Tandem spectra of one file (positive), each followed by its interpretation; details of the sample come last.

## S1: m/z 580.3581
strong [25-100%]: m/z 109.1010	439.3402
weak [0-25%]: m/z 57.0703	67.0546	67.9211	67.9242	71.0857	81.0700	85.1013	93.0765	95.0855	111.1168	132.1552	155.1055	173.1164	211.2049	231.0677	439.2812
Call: Composition C28H55NO9P+; not identified further. Likely class: Glycerophospholipids. Estimated probability 1.00. It comes off at 18.1 min.
Peak formulas, by exact mass: 57.0703 C4H9+; 67.0546 C5H7+; 81.0700 C6H9+; 95.0855 C7H11+; 109.1010 C8H13+; 173.1164 C9H17O3+; 211.2049 C14H27O+; 439.2812 C21H44O7P+; 439.3402 C26H47O5+

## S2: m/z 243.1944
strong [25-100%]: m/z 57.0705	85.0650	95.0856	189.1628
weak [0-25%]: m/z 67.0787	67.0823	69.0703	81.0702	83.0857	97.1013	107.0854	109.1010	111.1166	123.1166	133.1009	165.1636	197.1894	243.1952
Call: Ion C14H27O3+, likely [M+H]+ of C14H26O3; structure open. Likely class: Fatty Acyls. Estimated probability 0.95. It comes off at 18.2 min.
Peak formulas, by exact mass: 57.0705 C4H9+; 69.0703 C5H9+; 81.0702 C6H9+; 83.0857 C6H11+; 85.0650 C5H9O+; 95.0856 C7H11+; 97.1013 C7H13+; 107.0854 C8H11+; 109.1010 C8H13+; 111.1166 C8H15+; 133.1009 C10H13+; 165.1636 C12H21+ (loss of C2H6O3); 189.1628 C14H21+ (loss of 3 H2O); 197.1894 C13H25O+ (loss of CH2O2); 243.1952 C14H27O3+ (precursor)
Ranked candidates for C14H26O3 [M+H]+: 10-keto myristic acid, CCCCC(=O)CCCCCCCCC(=O)O, p=0.16; none of these, p=0.84

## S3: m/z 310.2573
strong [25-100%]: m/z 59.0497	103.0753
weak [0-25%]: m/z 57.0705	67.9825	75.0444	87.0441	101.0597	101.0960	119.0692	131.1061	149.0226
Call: Ion C15H36NO5+, likely [M+NH4]+ of C15H32O5; structure open. Estimated probability 0.96. It comes off at 18.6 min.
Peak formulas, by exact mass: 59.0497 C3H7O+; 75.0444 C3H7O2+; 87.0441 C4H7O2+; 101.0960 C6H13O+; 103.0753 C5H11O2+; 119.0692 C5H11O3+; 131.1061 C7H15O2+
Ranked candidates for C15H32O5 [M+NH4]+: CCCCOCCOCCOCOCCOCCCC (in silico), p=0.19; none of these, p=0.81

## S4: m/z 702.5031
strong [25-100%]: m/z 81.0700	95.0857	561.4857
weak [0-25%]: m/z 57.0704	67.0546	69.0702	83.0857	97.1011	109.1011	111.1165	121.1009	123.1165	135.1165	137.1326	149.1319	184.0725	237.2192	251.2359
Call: Composition C38H73NO8P+; not identified further. Estimated probability 1.00. It comes off at 18.6 min.
Peak formulas, by exact mass: 57.0704 C4H9+; 67.0546 C5H7+; 69.0702 C5H9+; 81.0700 C6H9+; 83.0857 C6H11+; 95.0857 C7H11+; 97.1011 C7H13+; 109.1011 C8H13+; 111.1165 C8H15+; 121.1009 C9H13+; 135.1165 C10H15+; 137.1326 C10H17+; 149.1319 C11H17+; 184.0725 C5H15NO4P+; 251.2359 C17H31O+; 561.4857 C36H65O4+

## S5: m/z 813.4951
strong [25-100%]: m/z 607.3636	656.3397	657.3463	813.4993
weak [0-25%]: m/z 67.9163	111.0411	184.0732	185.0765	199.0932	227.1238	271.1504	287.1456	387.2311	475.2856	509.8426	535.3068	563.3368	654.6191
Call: Unassigned. It comes off at 18.6 min.

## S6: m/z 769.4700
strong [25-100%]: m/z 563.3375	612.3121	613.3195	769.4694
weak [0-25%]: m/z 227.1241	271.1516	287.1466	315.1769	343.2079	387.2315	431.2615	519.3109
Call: Not annotated. It comes off at 18.8 min.

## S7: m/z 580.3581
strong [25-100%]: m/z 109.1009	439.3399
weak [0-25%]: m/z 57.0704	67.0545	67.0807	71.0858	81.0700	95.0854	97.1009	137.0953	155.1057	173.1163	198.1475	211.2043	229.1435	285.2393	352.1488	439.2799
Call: Composition C28H55NO9P+; not identified further. Likely class: Glycerophospholipids. Estimated probability 1.00. It comes off at 18.8 min.
Peak formulas, by exact mass: 57.0704 C4H9+; 67.0545 C5H7+; 71.0858 C5H11+; 95.0854 C7H11+; 109.1009 C8H13+; 155.1057 C9H15O2+; 173.1163 C9H17O3+; 439.3399 C26H47O5+

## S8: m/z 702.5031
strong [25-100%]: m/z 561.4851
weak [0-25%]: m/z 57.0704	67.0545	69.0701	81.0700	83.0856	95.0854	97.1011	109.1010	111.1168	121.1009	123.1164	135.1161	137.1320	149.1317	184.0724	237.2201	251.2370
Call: Composition C38H73NO8P+; not identified further. Likely class: Glycerophospholipids. Estimated probability 1.00. It comes off at 19.0 min.
Peak formulas, by exact mass: 57.0704 C4H9+; 67.0545 C5H7+; 69.0701 C5H9+; 81.0700 C6H9+; 83.0856 C6H11+; 95.0854 C7H11+; 97.1011 C7H13+; 109.1010 C8H13+; 111.1168 C8H15+; 121.1009 C9H13+; 135.1161 C10H15+; 137.1320 C10H17+; 149.1317 C11H17+; 184.0724 C5H15NO4P+; 237.2201 C16H29O+; 251.2370 C17H31O+; 561.4851 C36H65O4+

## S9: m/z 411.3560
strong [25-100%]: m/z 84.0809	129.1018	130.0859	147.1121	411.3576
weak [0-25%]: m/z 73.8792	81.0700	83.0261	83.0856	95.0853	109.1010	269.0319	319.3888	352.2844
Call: Ion C24H47N2O3+, likely [M+H]+ of C24H46N2O3; structure open. Likely class: Carboxylic acids and derivatives. Estimated probability 1.00. It comes off at 19.0 min.
Peak formulas, by exact mass: 84.0809 C5H10N+; 129.1018 C6H13N2O+; 130.0859 C6H12NO2+; 147.1121 C6H15N2O2+; 352.2844 C21H38NO3+ (loss of C3H9N); 411.3576 C24H47N2O3+ (precursor)

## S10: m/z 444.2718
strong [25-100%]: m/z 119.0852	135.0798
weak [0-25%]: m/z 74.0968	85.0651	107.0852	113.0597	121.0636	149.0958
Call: Formula only (level 4): ion C26H38NO5+; adduct uncertain. It comes off at 19.1 min.
Peak formulas, by exact mass: 74.0968 C4H12N+; 119.0852 C9H11+; 135.0798 C9H11O+; 149.0958 C10H13O+

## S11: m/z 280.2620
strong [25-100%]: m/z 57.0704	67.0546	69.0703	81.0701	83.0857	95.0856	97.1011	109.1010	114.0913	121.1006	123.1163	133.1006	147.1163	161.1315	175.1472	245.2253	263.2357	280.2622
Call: Composition C18H34NO+; not identified further. Likely class: Fatty Acyls. May be an in-source fragment. Estimated probability 1.00. It comes off at 19.3 min.
Peak formulas, by exact mass: 57.0704 C4H9+; 67.0546 C5H7+; 69.0703 C5H9+; 81.0701 C6H9+; 83.0857 C6H11+; 95.0856 C7H11+; 97.1011 C7H13+; 109.1010 C8H13+; 114.0913 C6H12NO+; 121.1006 C9H13+; 133.1006 C10H13+; 147.1163 C11H15+; 245.2253 C18H29+ (loss of H2O + NH3); 263.2357 C18H31O+ (loss of NH3); 280.2622 C18H34NO+ (precursor)

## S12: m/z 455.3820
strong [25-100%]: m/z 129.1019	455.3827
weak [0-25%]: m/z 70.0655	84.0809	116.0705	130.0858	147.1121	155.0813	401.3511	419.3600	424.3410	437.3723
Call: Ion C26H51N2O4+, likely [M+H]+ of C26H50N2O4; structure open. Estimated probability 0.74. It comes off at 19.3 min.
Peak formulas, by exact mass: 84.0809 C5H10N+; 116.0705 C5H10NO2+; 129.1019 C6H13N2O+; 147.1121 C6H15N2O2+; 155.0813 C7H11N2O2+; 424.3410 C25H46NO4+ (loss of CH5N); 437.3723 C26H49N2O3+ (loss of H2O); 455.3827 C26H51N2O4+ (precursor)

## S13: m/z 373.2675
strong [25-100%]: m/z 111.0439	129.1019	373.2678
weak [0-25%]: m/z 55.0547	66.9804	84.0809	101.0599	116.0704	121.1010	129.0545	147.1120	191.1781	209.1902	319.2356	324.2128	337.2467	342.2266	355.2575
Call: Ion C19H37N2O5+, likely [M+H]+ of C19H36N2O5; structure open. Likely class: Carboxylic acids and derivatives. Estimated probability 0.77. It comes off at 19.4 min.
Peak formulas, by exact mass: 84.0809 C5H10N+; 101.0599 C5H9O2+; 111.0439 C6H7O2+; 116.0704 C5H10NO2+; 129.0545 C6H9O3+; 129.1019 C6H13N2O+; 147.1120 C6H15N2O2+; 209.1902 C14H25O+; 355.2575 C19H35N2O4+ (loss of H2O); 373.2678 C19H37N2O5+ (precursor)
Ranked candidates for C19H36N2O5 [M+H]+: NCCCCC(NC(=O)CCCCCCCCCCCC(=O)O)C(=O)O (in silico), p=0.10; NCCCC(NC(=O)CCCCCCCCCCCCC(=O)O)C(=O)O (in silico), p=0.04; Lipoxamycin, CC(C)CCCC(=O)CCCCCCC(=O)CCN(O)C(=O)C(N)CO, p=0.03; none of these, p=0.83

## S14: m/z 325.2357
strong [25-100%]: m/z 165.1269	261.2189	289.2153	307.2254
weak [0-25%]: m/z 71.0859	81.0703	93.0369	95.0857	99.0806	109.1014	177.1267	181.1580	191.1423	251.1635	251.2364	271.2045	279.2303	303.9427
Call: Ion C19H33O4+, likely [M+H]+ of C19H32O4; structure open. Estimated probability 0.92. It comes off at 19.5 min.
Peak formulas, by exact mass: 71.0859 C5H11+; 81.0703 C6H9+; 95.0857 C7H11+; 99.0806 C6H11O+; 109.1014 C8H13+; 165.1269 C11H17O+; 177.1267 C12H17O+; 181.1580 C12H21O+; 191.1423 C13H19O+; 251.1635 C15H23O3+ (loss of C4H10O); 251.2364 C17H31O+ (loss of C2H2O3); 271.2045 C19H27O+ (loss of 3 H2O); 289.2153 C19H29O2+ (loss of 2 H2O); 307.2254 C19H31O3+ (loss of H2O)

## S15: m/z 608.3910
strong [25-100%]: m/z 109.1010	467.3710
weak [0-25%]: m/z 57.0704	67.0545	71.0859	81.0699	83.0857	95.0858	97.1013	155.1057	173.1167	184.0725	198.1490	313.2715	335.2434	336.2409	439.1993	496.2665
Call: Composition C30H59NO9P+; not identified further. Likely class: Glycerophospholipids. Estimated probability 0.93. It comes off at 19.7 min.
Peak formulas, by exact mass: 57.0704 C4H9+; 67.0545 C5H7+; 71.0859 C5H11+; 81.0699 C6H9+; 83.0857 C6H11+; 95.0858 C7H11+; 97.1013 C7H13+; 109.1010 C8H13+; 155.1057 C9H15O2+; 173.1167 C9H17O3+; 184.0725 C5H15NO4P+; 198.1490 C11H20NO2+; 335.2434 C17H35O6+; 467.3710 C28H51O5+; 496.2665 C22H43NO9P+

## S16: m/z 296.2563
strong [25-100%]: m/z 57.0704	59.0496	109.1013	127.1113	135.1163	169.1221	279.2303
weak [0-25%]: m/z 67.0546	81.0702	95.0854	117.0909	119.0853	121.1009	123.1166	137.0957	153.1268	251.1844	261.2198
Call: Composition C18H34NO2+; not identified further. Estimated probability 0.99. It comes off at 19.7 min.
Peak formulas, by exact mass: 57.0704 C4H9+; 59.0496 C3H7O+; 67.0546 C5H7+; 81.0702 C6H9+; 95.0854 C7H11+; 109.1013 C8H13+; 117.0909 C6H13O2+; 119.0853 C9H11+; 121.1009 C9H13+; 127.1113 C8H15O+; 135.1163 C10H15+; 137.0957 C9H13O+; 153.1268 C10H17O+; 169.1221 C10H17O2+

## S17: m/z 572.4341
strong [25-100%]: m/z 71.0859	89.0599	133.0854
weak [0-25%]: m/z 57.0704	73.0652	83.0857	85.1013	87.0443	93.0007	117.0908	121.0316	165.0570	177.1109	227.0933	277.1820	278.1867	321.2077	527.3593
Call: Composition C28H62NO10+; not identified further. Estimated probability 1.00. It comes off at 19.8 min.
Peak formulas, by exact mass: 57.0704 C4H9+; 71.0859 C5H11+; 73.0652 C4H9O+; 83.0857 C6H11+; 85.1013 C6H13+; 87.0443 C4H7O2+; 89.0599 C4H9O2+; 117.0908 C6H13O2+; 133.0854 C6H13O3+

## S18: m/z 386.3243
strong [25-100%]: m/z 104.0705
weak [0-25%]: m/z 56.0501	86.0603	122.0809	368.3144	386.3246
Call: Composition C22H44NO4+; not identified further. Likely class: Fatty Acyls. Estimated probability 1.00. It comes off at 19.9 min.
Peak formulas, by exact mass: 56.0501 C3H6N+; 86.0603 C4H8NO+; 104.0705 C4H10NO2+; 122.0809 C4H12NO3+; 368.3144 C22H42NO3+ (loss of H2O); 386.3246 C22H44NO4+ (precursor)

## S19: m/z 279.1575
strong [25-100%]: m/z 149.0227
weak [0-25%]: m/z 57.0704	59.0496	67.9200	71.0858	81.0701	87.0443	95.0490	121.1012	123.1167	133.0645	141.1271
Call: Ion C16H23O4+, likely [M+H]+ of C16H22O4; structure open. Likely class: Benzene and substituted derivatives. Estimated probability 0.91. It comes off at 20.0 min.
Peak formulas, by exact mass: 57.0704 C4H9+; 59.0496 C3H7O+; 71.0858 C5H11+; 121.1012 C9H13+; 141.1271 C9H17O+; 149.0227 C8H5O3+
Ranked candidates for C16H22O4 [M+H]+: 2-O-pentan-2-yl 1-O-propyl benzene-1,2-dicarboxylate, CCCOC(=O)c1ccccc1C(=O)OC(C)CCC, p=0.05; Dibutyl phthalate, CCCCOC(=O)c1ccccc1C(=O)OCCCC, p=0.04; Diisobutyl phthalate, CC(C)COC(=O)c1ccccc1C(=O)OCC(C)C, p=0.03; none of these, p=0.88

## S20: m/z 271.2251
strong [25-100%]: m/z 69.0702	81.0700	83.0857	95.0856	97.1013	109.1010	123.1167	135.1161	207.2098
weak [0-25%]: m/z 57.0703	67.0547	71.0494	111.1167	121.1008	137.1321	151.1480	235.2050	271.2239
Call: Composition C16H31O3+; not identified further. Estimated probability 0.99. It comes off at 20.0 min.
Peak formulas, by exact mass: 57.0703 C4H9+; 67.0547 C5H7+; 69.0702 C5H9+; 71.0494 C4H7O+; 81.0700 C6H9+; 83.0857 C6H11+; 95.0856 C7H11+; 97.1013 C7H13+; 109.1010 C8H13+; 111.1167 C8H15+; 121.1008 C9H13+; 135.1161 C10H15+; 137.1321 C10H17+; 151.1480 C11H19+; 207.2098 C15H27+ (loss of CH2O2 + H2O); 235.2050 C16H27O+ (loss of 2 H2O); 271.2239 C16H31O3+ (precursor)

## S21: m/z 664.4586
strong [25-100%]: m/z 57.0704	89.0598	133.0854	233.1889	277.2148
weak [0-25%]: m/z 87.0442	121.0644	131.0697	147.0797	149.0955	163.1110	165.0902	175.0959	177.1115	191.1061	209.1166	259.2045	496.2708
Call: Level 3: related to the [M+NH4]+ ion of Nonoxynol-9, CCCCCCCCCc1ccc(OCCOCCOCCOCCOCCOCCOCCOCCOCCO)cc1, with +CH2O (+30.0106 Da). Likely C34H62O11, observed as [M+NH4]+. The formula is firmer than the structure. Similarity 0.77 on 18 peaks. It comes off at 20.0 min.
Peak formulas, by exact mass: 57.0704 C4H9+; 87.0442 C4H7O2+; 89.0598 C4H9O2+; 121.0644 C8H9O+; 131.0697 C6H11O3+; 133.0854 C6H13O3+; 147.0797 C10H11O+; 149.0955 C10H13O+; 163.1110 C11H15O+; 165.0902 C10H13O2+; 175.0959 C8H15O4+; 177.1115 C8H17O4+; 191.1061 C12H15O2+; 209.1166 C12H17O3+; 277.2148 C18H29O2+

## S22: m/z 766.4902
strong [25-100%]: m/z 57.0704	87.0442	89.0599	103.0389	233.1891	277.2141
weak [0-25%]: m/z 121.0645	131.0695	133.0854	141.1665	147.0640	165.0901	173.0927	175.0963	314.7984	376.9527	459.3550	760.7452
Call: Ion C38H72NO14+, likely [M+NH4]+ of C38H68O14; structure open. Likely class: Benzene and substituted derivatives. Estimated probability 0.99. It comes off at 20.0 min.
Peak formulas, by exact mass: 57.0704 C4H9+; 87.0442 C4H7O2+; 89.0599 C4H9O2+; 103.0389 C4H7O3+; 121.0645 C8H9O+; 131.0695 C6H11O3+; 133.0854 C6H13O3+; 165.0901 C10H13O2+; 233.1891 C16H25O+
Ranked candidates for C38H68O14 [M+NH4]+: CCCCCCCCc1ccc(OCCOCCOCCOCCOCCOCCOCCOCCOCCOCCOCCOCC(=O)O)cc1, p=0.16; CC(C)(C)CC(C)(C)c1ccc(OCCOCCOCCOCCOCCOCCOCCOCCOCCOCCOCCOCC(=O)O)cc1 (in silico), p=0.16; none of these, p=0.68

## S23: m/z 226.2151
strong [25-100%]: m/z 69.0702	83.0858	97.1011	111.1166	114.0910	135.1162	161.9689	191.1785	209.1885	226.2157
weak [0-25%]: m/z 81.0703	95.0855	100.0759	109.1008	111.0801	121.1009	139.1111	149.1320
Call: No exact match. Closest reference: FA 18:1 amide ([M+H]+ 282.2791), shifted by -56.0626 (-C4H8). Formula C14H27NO, [M+H]+. Reads as C4H8 fewer (shorter chain). The scaffold is a hypothesis. It comes off at 20.1 min.
Peak formulas, by exact mass: 69.0702 C5H9+; 81.0703 C6H9+; 83.0858 C6H11+; 95.0855 C7H11+; 97.1011 C7H13+; 100.0759 C5H10NO+; 109.1008 C8H13+; 111.0801 C7H11O+; 111.1166 C8H15+; 114.0910 C6H12NO+; 121.1009 C9H13+; 139.1111 C9H15O+ (loss of C5H13N); 149.1320 C11H17+ (loss of C3H11NO); 191.1785 C14H23+ (loss of H2O + NH3); 226.2157 C14H28NO+ (precursor)

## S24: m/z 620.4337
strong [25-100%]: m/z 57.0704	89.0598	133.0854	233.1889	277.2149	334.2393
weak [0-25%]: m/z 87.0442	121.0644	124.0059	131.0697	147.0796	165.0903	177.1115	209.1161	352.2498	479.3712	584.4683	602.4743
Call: Ion C32H62NO10+, likely [M+NH4]+ of C32H58O10; structure open. Estimated probability 0.95. It comes off at 20.1 min.
Peak formulas, by exact mass: 57.0704 C4H9+; 87.0442 C4H7O2+; 89.0598 C4H9O2+; 121.0644 C8H9O+; 131.0697 C6H11O3+; 133.0854 C6H13O3+; 147.0796 C10H11O+; 165.0903 C10H13O2+; 177.1115 C8H17O4+; 209.1161 C12H17O3+; 233.1889 C16H25O+; 277.2149 C18H29O2+; 479.3712 C29H51O5+
Ranked candidates for C32H58O10 [M+NH4]+: Igepal CA, CC(C)(C)CC(C)(C)c1ccc(OCCOCCOCCOCCOCCOCCOCCOCCOCCO)cc1, p=0.48; CCCCCCCCc1ccc(OCCOCCOCCOCCOCCOCCOCCOCCOCCO)cc1, p=0.10; none of these, p=0.42

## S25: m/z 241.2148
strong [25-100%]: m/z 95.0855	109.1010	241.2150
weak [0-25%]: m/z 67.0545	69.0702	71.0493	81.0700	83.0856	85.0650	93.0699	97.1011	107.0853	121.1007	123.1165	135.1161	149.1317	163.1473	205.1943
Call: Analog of FA 18:1; mass difference -42.0470, -C3H6. So [M+H]+ of C15H28O2. Most simply C3H6 fewer (shorter chain), position undetermined. The scaffold is a hypothesis. It comes off at 20.1 min.
Peak formulas, by exact mass: 67.0545 C5H7+; 69.0702 C5H9+; 71.0493 C4H7O+; 81.0700 C6H9+; 83.0856 C6H11+; 85.0650 C5H9O+; 93.0699 C7H9+; 95.0855 C7H11+; 97.1011 C7H13+; 107.0853 C8H11+; 109.1010 C8H13+; 121.1007 C9H13+; 163.1473 C12H19+ (loss of C3H10O2); 205.1943 C15H25+ (loss of 2 H2O); 241.2150 C15H29O2+ (precursor)

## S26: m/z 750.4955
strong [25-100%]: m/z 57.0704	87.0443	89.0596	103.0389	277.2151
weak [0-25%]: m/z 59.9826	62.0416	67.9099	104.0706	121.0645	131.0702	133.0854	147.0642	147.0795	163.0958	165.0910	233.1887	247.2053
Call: Ion C38H72NO13+, likely [M+NH4]+ of C38H68O13; structure open. Estimated probability 0.98. It comes off at 20.1 min.
Peak formulas, by exact mass: 57.0704 C4H9+; 87.0443 C4H7O2+; 89.0596 C4H9O2+; 103.0389 C4H7O3+; 121.0645 C8H9O+; 131.0702 C6H11O3+; 133.0854 C6H13O3+; 147.0642 C6H11O4+; 147.0795 C10H11O+; 163.0958 C7H15O4+; 165.0910 C10H13O2+; 247.2053 C17H27O+; 277.2151 C18H29O2+

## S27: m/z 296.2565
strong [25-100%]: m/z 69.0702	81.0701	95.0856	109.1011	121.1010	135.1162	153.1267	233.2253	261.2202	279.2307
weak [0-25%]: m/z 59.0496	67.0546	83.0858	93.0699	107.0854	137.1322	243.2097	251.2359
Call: Composition C18H34NO2+; not identified further. Estimated probability 1.00. It comes off at 20.1 min.
Peak formulas, by exact mass: 59.0496 C3H7O+; 67.0546 C5H7+; 69.0702 C5H9+; 81.0701 C6H9+; 83.0858 C6H11+; 93.0699 C7H9+; 95.0856 C7H11+; 107.0854 C8H11+; 109.1011 C8H13+; 121.1010 C9H13+; 135.1162 C10H15+; 137.1322 C10H17+; 153.1267 C10H17O+; 233.2253 C17H29+ (loss of CH5NO2); 243.2097 C18H27+ (loss of 2 H2O + NH3); 251.2359 C17H31O+ (loss of CH3NO); 261.2202 C18H29O+ (loss of H2O + NH3); 279.2307 C18H31O2+ (loss of NH3)

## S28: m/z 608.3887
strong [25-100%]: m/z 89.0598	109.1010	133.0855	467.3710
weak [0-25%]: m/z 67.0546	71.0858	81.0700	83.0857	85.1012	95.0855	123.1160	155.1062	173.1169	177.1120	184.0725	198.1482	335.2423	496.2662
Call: Composition C30H59NO9P+; not identified further. Estimated probability 0.99. It comes off at 20.2 min.
Peak formulas, by exact mass: 67.0546 C5H7+; 71.0858 C5H11+; 81.0700 C6H9+; 83.0857 C6H11+; 85.1012 C6H13+; 89.0598 C4H9O2+; 95.0855 C7H11+; 109.1010 C8H13+; 133.0855 C6H13O3+; 155.1062 C9H15O2+; 173.1169 C9H17O3+; 177.1120 C8H17O4+; 184.0725 C5H15NO4P+; 198.1482 C11H20NO2+; 335.2423 C17H35O6+; 467.3710 C28H51O5+; 496.2662 C22H43NO9P+

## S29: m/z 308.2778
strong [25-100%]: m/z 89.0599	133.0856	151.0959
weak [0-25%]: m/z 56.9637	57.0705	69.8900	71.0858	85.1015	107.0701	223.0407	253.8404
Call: Ion C16H38NO4+, likely [M+NH4]+ of C16H34O4; structure open. Likely class: Organooxygen compounds. Estimated probability 0.96. It comes off at 20.3 min.
Peak formulas, by exact mass: 57.0705 C4H9+; 71.0858 C5H11+; 85.1015 C6H13+; 107.0701 C4H11O3+; 151.0959 C6H15O4+
Ranked candidates for C16H34O4 [M+NH4]+: 2-[2-(2-decoxyethoxy)ethoxy]ethanol, CCCCCCCCCCOCCOCCOCCO, p=0.49; 2-[2-[2-(8-methylnonoxy)ethoxy]ethoxy]ethanol, CC(C)CCCCCCCOCCOCCOCCO, p=0.14; 2-[2-[2-(3-methylnonoxy)ethoxy]ethoxy]ethanol, CCCCCCC(C)CCOCCOCCOCCO, p=0.06; 2-[2-[2-(7-methylnonoxy)ethoxy]ethoxy]ethanol, CCC(C)CCCCCCOCCOCCOCCO, p=0.04; none of these, p=0.27

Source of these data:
Sample origin: Roseibacterium elongatum
Mass spectrometer: Q Exactive Plus
Preparation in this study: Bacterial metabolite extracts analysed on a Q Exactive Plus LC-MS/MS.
Sample metadata: setting: Wadden Sea isolate; material: bacterial metabolite extract
Dataset: microbeMASST submission MPI Bremen
Repository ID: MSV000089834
